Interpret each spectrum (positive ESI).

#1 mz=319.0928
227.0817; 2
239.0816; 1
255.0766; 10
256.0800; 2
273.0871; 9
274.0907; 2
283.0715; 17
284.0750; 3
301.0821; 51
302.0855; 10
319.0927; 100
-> Composition C15H15N2O6+; not identified further. (p = 0.99). Observed at 2.9 min.
Peak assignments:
  319.0927 C15H15N2O6+ precursor
  301.0821 C15H13N2O5+ (loss of H2O)
  283.0715 C15H11N2O4+ (loss of 2 H2O)
  273.0871 C14H13N2O4+ (loss of CH2O2)
  255.0766 C14H11N2O3+ (loss of CH2O2 + H2O)
  227.0817 C13H11N2O2+ (loss of C2H4O4)

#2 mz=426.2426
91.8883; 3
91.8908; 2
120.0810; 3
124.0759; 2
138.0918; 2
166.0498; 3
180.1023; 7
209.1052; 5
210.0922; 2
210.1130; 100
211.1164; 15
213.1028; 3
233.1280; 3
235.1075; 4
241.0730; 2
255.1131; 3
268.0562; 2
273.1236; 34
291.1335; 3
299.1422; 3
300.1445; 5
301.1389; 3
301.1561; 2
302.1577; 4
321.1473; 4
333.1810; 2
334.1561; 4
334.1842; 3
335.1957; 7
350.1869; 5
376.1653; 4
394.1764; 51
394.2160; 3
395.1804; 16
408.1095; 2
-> No annotation. Observed at 2.9 min.

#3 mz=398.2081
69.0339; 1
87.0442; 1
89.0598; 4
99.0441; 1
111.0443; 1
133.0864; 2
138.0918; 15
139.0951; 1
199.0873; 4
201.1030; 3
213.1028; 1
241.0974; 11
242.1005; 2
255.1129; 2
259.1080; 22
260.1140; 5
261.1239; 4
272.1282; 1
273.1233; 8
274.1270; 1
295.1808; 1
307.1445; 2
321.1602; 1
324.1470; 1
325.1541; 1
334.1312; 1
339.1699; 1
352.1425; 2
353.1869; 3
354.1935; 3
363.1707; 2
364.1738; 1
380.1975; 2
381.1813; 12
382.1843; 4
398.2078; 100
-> C22H28N3O4+; most likely C22H27N3O4 as [M+H]+. No structure assigned. (p = 0.75). Observed at 3.0 min.
Peak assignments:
  398.2078 C22H28N3O4+ precursor
  381.1813 C22H25N2O4+ (loss of NH3)
  380.1975 C22H26N3O3+ (loss of H2O)
  363.1707 C22H23N2O3+ (loss of H2O + NH3)
  354.1935 C21H26N2O3+•
  353.1869 C21H25N2O3+ (loss of CH3NO)
  321.1602 C20H21N2O2+ (loss of C2H7NO2)
  307.1445 C19H19N2O2+ (loss of C3H9NO2)
  273.1233 C15H17N2O3+
  272.1282 C16H18NO3+
  261.1239 C14H17N2O3+
  259.1080 C14H15N2O3+
  255.1129 C15H15N2O2+
  241.0974 C14H13N2O2+
  213.1028 C13H13N2O+
  201.1030 C12H13N2O+
  199.0873 C12H11N2O+
  138.0918 C8H12NO+
  111.0443 C6H7O2+
  99.0441 C5H7O2+
  87.0442 C4H7O2+
  69.0339 C4H5O+

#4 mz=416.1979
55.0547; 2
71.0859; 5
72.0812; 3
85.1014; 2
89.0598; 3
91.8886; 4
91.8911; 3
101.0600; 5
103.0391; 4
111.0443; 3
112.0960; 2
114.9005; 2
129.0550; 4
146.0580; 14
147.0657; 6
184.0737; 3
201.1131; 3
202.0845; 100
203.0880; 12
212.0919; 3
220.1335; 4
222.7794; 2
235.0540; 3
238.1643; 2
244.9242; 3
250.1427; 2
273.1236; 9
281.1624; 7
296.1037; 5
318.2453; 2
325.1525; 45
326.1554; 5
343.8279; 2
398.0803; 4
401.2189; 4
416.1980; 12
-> Unassigned. Observed at 3.0 min.

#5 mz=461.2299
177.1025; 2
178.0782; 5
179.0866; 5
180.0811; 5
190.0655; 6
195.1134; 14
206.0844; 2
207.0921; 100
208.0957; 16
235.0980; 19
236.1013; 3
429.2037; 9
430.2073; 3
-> C25H29N6O3+; most likely C25H28N6O3 as [M+H]+. No structure assigned. Likely class: Benzene and substituted derivatives. (p = 0.99). Observed at 3.2 min.
Peak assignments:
  429.2037 C24H25N6O2+ (loss of CH4O)
  235.0980 C14H11N4+
  207.0921 C14H11N2+
  195.1134 C10H15N2O2+
  190.0655 C14H8N+
  180.0811 C13H10N+
  179.0866 C14H11+

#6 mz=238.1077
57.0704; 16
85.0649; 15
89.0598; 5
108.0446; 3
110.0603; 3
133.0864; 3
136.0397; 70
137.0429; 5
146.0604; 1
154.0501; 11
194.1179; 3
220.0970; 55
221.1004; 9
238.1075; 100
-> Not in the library, but it fragments like N-Acetyl Mesalazine (CC(=O)Nc1ccc(O)c(C(=O)O)c1) offset by +42.0470 = +C3H6. Likely C12H15NO4, observed as [M+H]+. The formula is firmer than the structure. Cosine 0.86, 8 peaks. Observed at 3.4 min.
Peak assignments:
  238.1075 C12H16NO4+ precursor
  220.0970 C12H14NO3+ (loss of H2O)
  194.1179 C11H16NO2+ (loss of CO2)
  154.0501 C7H8NO3+ (loss of C5H8O)
  136.0397 C7H6NO2+
  108.0446 C6H6NO+

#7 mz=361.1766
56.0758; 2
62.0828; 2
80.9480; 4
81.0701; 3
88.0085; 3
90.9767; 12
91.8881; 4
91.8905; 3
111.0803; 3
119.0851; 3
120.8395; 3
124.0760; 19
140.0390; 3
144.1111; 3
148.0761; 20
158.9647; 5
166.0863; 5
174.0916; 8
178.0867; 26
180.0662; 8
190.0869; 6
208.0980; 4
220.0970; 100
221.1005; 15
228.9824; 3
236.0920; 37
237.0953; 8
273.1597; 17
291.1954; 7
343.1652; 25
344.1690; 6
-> C19H25N2O5+; most likely C19H24N2O5 as [M+H]+. No structure assigned. (p = 0.74). Observed at 3.5 min.
Peak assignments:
  343.1652 C19H23N2O4+ (loss of H2O)
  273.1597 C16H21N2O2+ (loss of C3H4O3)
  236.0920 C12H14NO4+
  220.0970 C12H14NO3+
  190.0869 C11H12NO2+
  180.0662 C9H10NO3+
  178.0867 C10H12NO2+
  174.0916 C11H12NO+
  166.0863 C9H12NO2+
  148.0761 C9H10NO+
  124.0760 C7H10NO+

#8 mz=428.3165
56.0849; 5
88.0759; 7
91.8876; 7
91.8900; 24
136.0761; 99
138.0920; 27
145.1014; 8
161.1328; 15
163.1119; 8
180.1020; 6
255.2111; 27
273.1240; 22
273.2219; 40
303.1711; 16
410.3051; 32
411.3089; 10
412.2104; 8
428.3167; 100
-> Composition C27H42NO3+; not identified further. Likely class: Steroids and steroid derivatives. (p = 1.00). Observed at 3.6 min.
Peak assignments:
  428.3167 C27H42NO3+ precursor
  410.3051 C27H40NO2+ (loss of H2O)
  273.2219 C19H29O+
  255.2111 C19H27+
  180.1020 C10H14NO2+
  163.1119 C11H15O+
  161.1328 C12H17+
  145.1014 C11H13+
  138.0920 C8H12NO+
  136.0761 C8H10NO+
  88.0759 C4H10NO+

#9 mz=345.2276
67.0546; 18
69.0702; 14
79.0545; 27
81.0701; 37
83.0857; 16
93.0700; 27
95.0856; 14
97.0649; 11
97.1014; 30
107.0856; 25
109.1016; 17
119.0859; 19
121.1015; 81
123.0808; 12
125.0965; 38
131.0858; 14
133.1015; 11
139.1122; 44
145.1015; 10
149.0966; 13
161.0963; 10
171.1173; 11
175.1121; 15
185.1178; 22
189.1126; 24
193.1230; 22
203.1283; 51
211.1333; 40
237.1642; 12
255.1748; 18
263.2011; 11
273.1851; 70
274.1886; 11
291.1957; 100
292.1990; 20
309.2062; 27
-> C18H33O6+; most likely C18H32O6 as [M+H]+. No structure assigned. (p = 0.98). Observed at 3.6 min.
Peak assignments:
  309.2062 C18H29O4+ (loss of 2 H2O)
  291.1957 C18H27O3+ (loss of 3 H2O)
  273.1851 C18H25O2+ (loss of H8O4)
  263.2011 C17H27O2+ (loss of CH6O4)
  255.1748 C18H23O+ (loss of H10O5)
  211.1333 C12H19O3+
  203.1283 C10H19O4+
  189.1126 C9H17O4+
  185.1178 C10H17O3+
  175.1121 C12H15O+
  171.1173 C13H15+
  161.0963 C11H13O+
  149.0966 C10H13O+
  145.1015 C11H13+
  139.1122 C9H15O+
  133.1015 C10H13+
  131.0858 C10H11+
  125.0965 C8H13O+
  123.0808 C8H11O+
  121.1015 C9H13+
  119.0859 C9H11+
  109.1016 C8H13+
  107.0856 C8H11+
  97.1014 C7H13+
  97.0649 C6H9O+
  95.0856 C7H11+
  93.0700 C7H9+
  83.0857 C6H11+
  81.0701 C6H9+
  79.0545 C6H7+
  69.0702 C5H9+
  67.0546 C5H7+
Structure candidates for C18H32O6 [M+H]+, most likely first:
  delta14-9-PhytoF, CCC(O)C=CC(O)C1CC(O)C(CCCCCCCC(=O)O)O1 0.13
  FA 18:2+4O, CCC(O)C1CC(O)C(C=CC(O)CCCCCCCC(=O)O)O1 0.08
  delta10-13-PhytoF, CCC1OC(C(O)C=CC(O)CCCCCCCC(=O)O)CC1O 0.06
  delta14-10-PhytoF, CCC(O)C=CC1OC(C(O)CCCCCCCC(=O)O)CC1O 0.04
  something else 0.69

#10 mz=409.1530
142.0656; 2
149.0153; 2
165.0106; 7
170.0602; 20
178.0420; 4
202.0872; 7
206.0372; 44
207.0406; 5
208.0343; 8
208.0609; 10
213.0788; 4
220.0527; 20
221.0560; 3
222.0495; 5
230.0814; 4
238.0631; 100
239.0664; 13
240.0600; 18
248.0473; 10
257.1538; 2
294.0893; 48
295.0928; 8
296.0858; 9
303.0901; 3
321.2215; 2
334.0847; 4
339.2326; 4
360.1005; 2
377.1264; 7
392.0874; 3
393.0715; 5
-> amlodipine, CCOC(=O)C1=C(COCCN)NC(C)=C(C(=O)OC)C1c1ccccc1Cl; C20H25ClN2O5, [M+H]+. No standard was run. (p = 0.99). Observed at 3.7 min.
Peak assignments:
  377.1264 C19H22ClN2O4+ (loss of CH4O)
  334.0847 C17H17ClNO4+ (loss of C3H9NO)
  294.0893 C15H17ClNO3+
  248.0473 C13H11ClNO2+
  238.0631 C12H13ClNO2+
  220.0527 C12H11ClNO+
  213.0788 C10H14ClN2O+
  208.0609 C10H10NO4+
  206.0372 C11H9ClNO+
  202.0872 C12H12NO2+
  178.0420 C10H9ClN+
  170.0602 C11H8NO+
  165.0106 C9H6ClO+
Structure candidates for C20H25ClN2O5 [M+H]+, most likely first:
  amlodipine, CCOC(=O)C1=C(COCCN)NC(C)=C(C(=O)OC)C1c1ccccc1Cl 0.99
  something else 0.01

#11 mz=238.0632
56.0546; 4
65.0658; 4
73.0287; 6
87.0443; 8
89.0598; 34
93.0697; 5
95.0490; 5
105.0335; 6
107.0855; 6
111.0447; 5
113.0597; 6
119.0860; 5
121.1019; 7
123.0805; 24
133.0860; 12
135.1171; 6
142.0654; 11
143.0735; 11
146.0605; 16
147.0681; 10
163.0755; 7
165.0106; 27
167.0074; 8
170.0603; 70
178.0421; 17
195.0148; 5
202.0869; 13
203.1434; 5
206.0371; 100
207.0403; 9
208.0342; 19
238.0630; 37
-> C12H13ClNO2+; most likely C12H12ClNO2 as [M+H]+. No structure assigned. (p = 0.91). Observed at 3.7 min.
Peak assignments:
  238.0630 C12H13ClNO2+ precursor
  206.0371 C11H9ClNO+ (loss of CH4O)
  202.0869 C12H12NO2+ (loss of HCl)
  178.0421 C10H9ClN+ (loss of C2H4O2)
  170.0603 C11H8NO+ (loss of CH5ClO)
  165.0106 C9H6ClO+ (loss of C3H7NO)
  163.0755 C10H11O2+ (loss of C2H2ClN)
  146.0605 C9H8NO+ (loss of C3H5ClO)
  143.0735 C10H9N+•
  142.0654 C10H8N+ (loss of C2H5ClO2)
  123.0805 C8H11O+
  121.1019 C9H13+
  119.0860 C9H11+
  113.0597 C6H9O2+
  111.0447 C6H7O2+
  107.0855 C8H11+
  105.0335 C7H5O+
  95.0490 C6H7O+
  93.0697 C7H9+
  87.0443 C4H7O2+
  73.0287 C3H5O2+

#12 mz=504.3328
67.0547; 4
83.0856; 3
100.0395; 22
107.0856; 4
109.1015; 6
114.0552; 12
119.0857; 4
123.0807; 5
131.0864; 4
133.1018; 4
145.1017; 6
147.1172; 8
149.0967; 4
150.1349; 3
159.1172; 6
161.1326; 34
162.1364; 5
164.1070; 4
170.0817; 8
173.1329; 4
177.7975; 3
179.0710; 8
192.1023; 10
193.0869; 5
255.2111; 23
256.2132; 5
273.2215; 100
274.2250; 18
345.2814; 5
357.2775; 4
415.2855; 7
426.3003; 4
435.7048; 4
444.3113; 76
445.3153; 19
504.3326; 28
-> C29H46NO6+; most likely C29H45NO6 as [M+H]+. No structure assigned. Likely class: Steroids and steroid derivatives. (p = 0.95). Observed at 3.8 min.
Peak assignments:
  504.3326 C29H46NO6+ precursor
  444.3113 C27H42NO4+ (loss of C2H4O2)
  426.3003 C27H40NO3+ (loss of C2H6O3)
  415.2855 C26H39O4+ (loss of C3H7NO2)
  273.2215 C19H29O+
  255.2111 C19H27+
  193.0869 C11H13O3+
  192.1023 C11H14NO2+
  179.0710 C10H11O3+
  170.0817 C8H12NO3+
  161.1326 C12H17+
  159.1172 C12H15+
  149.0967 C10H13O+
  147.1172 C11H15+
  145.1017 C11H13+
  133.1018 C10H13+
  123.0807 C8H11O+
  114.0552 C5H8NO2+
  109.1015 C8H13+
  100.0395 C4H6NO2+
Structure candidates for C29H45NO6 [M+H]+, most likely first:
  CC(=O)OC1CC(C(=O)O)CNC12OC1CC3C4CCC5CC(O)CCC5(C)C4CCC3(C)C1C2C (in silico) 0.11
  something else 0.89

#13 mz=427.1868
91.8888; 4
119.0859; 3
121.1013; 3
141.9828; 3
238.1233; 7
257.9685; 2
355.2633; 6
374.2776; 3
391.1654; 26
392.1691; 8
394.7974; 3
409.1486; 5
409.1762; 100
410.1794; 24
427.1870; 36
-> C23H27N2O6+; most likely C23H26N2O6 as [M+H]+. No structure assigned. (p = 0.91). Observed at 3.9 min.
Peak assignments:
  427.1870 C23H27N2O6+ precursor
  409.1762 C23H25N2O5+ (loss of H2O)
  391.1654 C23H23N2O4+ (loss of 2 H2O)
  238.1233 C16H16NO+

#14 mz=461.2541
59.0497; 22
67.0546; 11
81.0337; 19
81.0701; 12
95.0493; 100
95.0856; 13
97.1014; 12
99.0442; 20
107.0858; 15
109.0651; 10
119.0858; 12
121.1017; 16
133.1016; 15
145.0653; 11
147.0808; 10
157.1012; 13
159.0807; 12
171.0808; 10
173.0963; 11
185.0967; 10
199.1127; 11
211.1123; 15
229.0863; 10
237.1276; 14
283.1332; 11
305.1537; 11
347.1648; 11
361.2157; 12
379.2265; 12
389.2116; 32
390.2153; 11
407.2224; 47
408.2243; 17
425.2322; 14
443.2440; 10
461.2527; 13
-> Composition C26H37O7+; not identified further. (p = 0.99). Observed at 3.9 min.
Peak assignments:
  461.2527 C26H37O7+ precursor
  443.2440 C26H35O6+ (loss of H2O)
  425.2322 C26H33O5+ (loss of 2 H2O)
  407.2224 C26H31O4+ (loss of 3 H2O)
  389.2116 C26H29O3+ (loss of H8O4)
  379.2265 C25H31O3+ (loss of CH6O4)
  347.1648 C23H23O3+
  283.1332 C18H19O3+
  237.1276 C17H17O+
  229.0863 C14H13O3+
  211.1123 C15H15O+
  199.1127 C14H15O+
  185.0967 C13H13O+
  173.0963 C12H13O+
  171.0808 C12H11O+
  159.0807 C11H11O+
  157.1012 C12H13+
  147.0808 C10H11O+
  145.0653 C10H9O+
  133.1016 C10H13+
  121.1017 C9H13+
  119.0858 C9H11+
  109.0651 C7H9O+
  107.0858 C8H11+
  99.0442 C5H7O2+
  97.1014 C7H13+
  95.0856 C7H11+
  95.0493 C6H7O+
  81.0701 C6H9+
  81.0337 C5H5O+
  67.0546 C5H7+
  59.0497 C3H7O+

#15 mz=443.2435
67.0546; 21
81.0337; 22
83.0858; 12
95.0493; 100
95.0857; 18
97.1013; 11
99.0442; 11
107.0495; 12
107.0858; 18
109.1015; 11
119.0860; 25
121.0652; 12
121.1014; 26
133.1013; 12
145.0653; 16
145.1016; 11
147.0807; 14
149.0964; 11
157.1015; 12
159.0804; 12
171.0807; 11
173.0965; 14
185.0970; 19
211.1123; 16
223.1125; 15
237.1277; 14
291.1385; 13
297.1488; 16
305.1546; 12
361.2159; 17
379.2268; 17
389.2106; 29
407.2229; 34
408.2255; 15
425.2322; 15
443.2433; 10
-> Composition C26H35O6+; not identified further. (p = 1.00). Observed at 3.9 min.
Peak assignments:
  443.2433 C26H35O6+ precursor
  425.2322 C26H33O5+ (loss of H2O)
  407.2229 C26H31O4+ (loss of 2 H2O)
  379.2268 C25H31O3+ (loss of CH2O2 + H2O)
  361.2159 C25H29O2+ (loss of CH6O4)
  297.1488 C19H21O3+
  237.1277 C17H17O+
  223.1125 C16H15O+
  211.1123 C15H15O+
  185.0970 C13H13O+
  173.0965 C12H13O+
  171.0807 C12H11O+
  159.0804 C11H11O+
  157.1015 C12H13+
  149.0964 C10H13O+
  147.0807 C10H11O+
  145.1016 C11H13+
  145.0653 C10H9O+
  133.1013 C10H13+
  121.1014 C9H13+
  121.0652 C8H9O+
  119.0860 C9H11+
  109.1015 C8H13+
  107.0858 C8H11+
  107.0495 C7H7O+
  99.0442 C5H7O2+
  97.1013 C7H13+
  95.0857 C7H11+
  95.0493 C6H7O+
  83.0858 C6H11+
  81.0337 C5H5O+
  67.0546 C5H7+

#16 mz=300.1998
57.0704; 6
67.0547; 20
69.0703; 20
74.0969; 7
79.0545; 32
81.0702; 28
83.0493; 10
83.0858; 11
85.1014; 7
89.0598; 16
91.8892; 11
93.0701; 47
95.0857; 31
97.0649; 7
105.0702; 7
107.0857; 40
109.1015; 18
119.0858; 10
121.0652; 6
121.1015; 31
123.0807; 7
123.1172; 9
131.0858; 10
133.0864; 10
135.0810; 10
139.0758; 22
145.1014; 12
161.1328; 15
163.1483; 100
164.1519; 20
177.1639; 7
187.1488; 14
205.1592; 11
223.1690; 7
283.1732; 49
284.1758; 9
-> Composition C16H30NO2S+; not identified further. (p = 0.93). Observed at 4.1 min.
Peak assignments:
  283.1732 C16H27O2S+ (loss of NH3)
  223.1690 C14H23O2+ (loss of C2H7NS)
  205.1592 C14H21O+ (loss of C2H9NOS)
  187.1488 C14H19+
  177.1639 C13H21+
  163.1483 C12H19+
  161.1328 C12H17+
  145.1014 C11H13+
  139.0758 C8H11O2+
  135.0810 C9H11O+
  131.0858 C10H11+
  123.1172 C9H15+
  123.0807 C8H11O+
  121.1015 C9H13+
  121.0652 C8H9O+
  119.0858 C9H11+
  109.1015 C8H13+
  107.0857 C8H11+
  105.0702 C8H9+
  97.0649 C6H9O+
  95.0857 C7H11+
  93.0701 C7H9+
  85.1014 C6H13+
  83.0858 C6H11+
  83.0493 C5H7O+
  81.0702 C6H9+
  79.0545 C6H7+
  74.0969 C4H12N+
  69.0703 C5H9+
  67.0547 C5H7+
  57.0704 C4H9+

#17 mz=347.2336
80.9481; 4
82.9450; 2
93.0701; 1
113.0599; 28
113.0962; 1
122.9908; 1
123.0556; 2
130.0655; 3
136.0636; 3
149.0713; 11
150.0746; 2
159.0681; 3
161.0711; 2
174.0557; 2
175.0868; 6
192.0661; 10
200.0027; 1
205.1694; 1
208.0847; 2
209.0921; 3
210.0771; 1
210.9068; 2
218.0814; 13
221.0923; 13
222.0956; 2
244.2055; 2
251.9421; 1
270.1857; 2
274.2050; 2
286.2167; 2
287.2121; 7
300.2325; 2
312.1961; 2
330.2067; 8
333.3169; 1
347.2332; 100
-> C20H31N2O3+; most likely C20H30N2O3 as [M+H]+. No structure assigned. (p = 0.83). Observed at 4.3 min.
Peak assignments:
  347.2332 C20H31N2O3+ precursor
  330.2067 C20H28NO3+ (loss of NH3)
  312.1961 C20H26NO2+ (loss of H2O + NH3)
  287.2121 C18H27N2O+ (loss of C2H4O2)
  286.2167 C19H28NO+ (loss of CH3NO2)
  270.1857 C18H24NO+ (loss of C2H7NO2)
  221.0923 C11H13N2O3+
  218.0814 C12H12NO3+
  209.0921 C10H13N2O3+
  205.1694 C13H21N2+
  192.0661 C10H10NO3+
  175.0868 C10H11N2O+
  174.0557 C10H8NO2+
  161.0711 C9H9N2O+
  159.0681 C10H9NO+•
  149.0713 C8H9N2O+
  130.0655 C9H8N+
  123.0556 C6H7N2O+
  113.0962 C7H13O+
  113.0599 C6H9O2+
  93.0701 C7H9+

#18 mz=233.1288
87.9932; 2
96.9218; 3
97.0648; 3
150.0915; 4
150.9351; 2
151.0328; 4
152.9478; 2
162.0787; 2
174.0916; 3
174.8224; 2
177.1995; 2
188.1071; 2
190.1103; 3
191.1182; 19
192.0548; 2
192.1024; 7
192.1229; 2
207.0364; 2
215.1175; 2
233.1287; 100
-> Composition C13H17N2O2+; not identified further. (p = 0.94). Observed at 4.3 min.
Peak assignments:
  233.1287 C13H17N2O2+ precursor
  215.1175 C13H15N2O+ (loss of H2O)
  192.1024 C11H14NO2+ (loss of C2H3N)
  191.1182 C11H15N2O+ (loss of C2H2O)
  190.1103 C11H14N2O+•
  188.1071 C12H14NO+ (loss of CH3NO)
  174.0916 C11H12NO+ (loss of C2H5NO)
  162.0787 C9H10N2O+•
  150.0915 C9H12NO+ (loss of C4H5NO)
  97.0648 C6H9O+

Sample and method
Source: Homo sapiens
Mass spectrometer: Q Exactive
Preparation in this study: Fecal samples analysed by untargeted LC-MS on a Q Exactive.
Material: feces
Clinical group: inflammatory bowel disease
Title: IBD Stool Samples Metabolomics
